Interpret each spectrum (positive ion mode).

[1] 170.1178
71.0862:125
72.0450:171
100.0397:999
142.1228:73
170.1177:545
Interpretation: Main product ions: 100.0397 C4H6NO2+, 72.0450 C3H6NO+. Composition C9H16NO2+; not identified further. Possibly formed in the source. Elutes at 314 s.

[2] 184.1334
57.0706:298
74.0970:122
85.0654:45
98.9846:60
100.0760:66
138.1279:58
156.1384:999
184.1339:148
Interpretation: Main product ions: 156.1384 C9H18NO+, 100.0760 C5H10NO+, 74.0970 C4H12N+, 57.0706 C4H9+. Composition C10H18NO2+; not identified further. Possibly formed in the source. Elutes at 313 s.

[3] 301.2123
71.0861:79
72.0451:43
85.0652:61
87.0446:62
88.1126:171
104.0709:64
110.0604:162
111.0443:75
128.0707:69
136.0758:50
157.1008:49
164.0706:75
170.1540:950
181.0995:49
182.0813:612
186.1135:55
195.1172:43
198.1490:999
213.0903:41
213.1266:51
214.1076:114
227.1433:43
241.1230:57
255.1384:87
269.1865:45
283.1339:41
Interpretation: Assigned ions: 214.1076 C10H16NO4+, 198.1490 C11H20NO2+, 170.1540 C10H20NO+, 110.0604 C6H8NO+, 88.1126 C5H14N+, 71.0861 C5H11+. Likely formula C15H28N2O4 ([M+H]+, ion C15H29N2O4+). Elutes at 313 s.

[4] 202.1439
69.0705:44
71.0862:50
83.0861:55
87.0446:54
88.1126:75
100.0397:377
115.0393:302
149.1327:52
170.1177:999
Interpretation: Fragments: 170.1177 C9H16NO2+, 115.0393 C5H7O3+, 100.0397 C4H6NO2+, 88.1126 C5H14N+. Likely formula C10H19NO3 ([M+H]+, ion C10H20NO3+). Elutes at 315 s.
Chance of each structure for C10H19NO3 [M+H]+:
  14% methyl 4-(3-methylbutylamino)-4-oxobutanoate, COC(=O)CCC(=O)NCCC(C)C
  12% methyl 4-oxo-4-(pentylamino)butanoate, CCCCCNC(=O)CCC(=O)OC
  74% not listed

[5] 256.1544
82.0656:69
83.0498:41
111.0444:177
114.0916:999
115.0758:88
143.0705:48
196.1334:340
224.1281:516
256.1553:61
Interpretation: Fragment formulas: 224.1281 C12H18NO3+, 196.1334 C11H18NO2+, 114.0916 C6H12NO+. Composition C13H22NO4+; not identified further. Elutes at 319 s.

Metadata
Source given for the study: environmental samples
MS platform: Q Exactive HF
Preparation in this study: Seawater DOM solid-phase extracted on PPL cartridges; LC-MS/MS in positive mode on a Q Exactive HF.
Sample metadata: setting: incubation experiment E1; material: seawater dissolved organic matter; extract: PPL solid-phase extraction; method: LC-MS/MS positive mode, Q Exactive HF
Dataset: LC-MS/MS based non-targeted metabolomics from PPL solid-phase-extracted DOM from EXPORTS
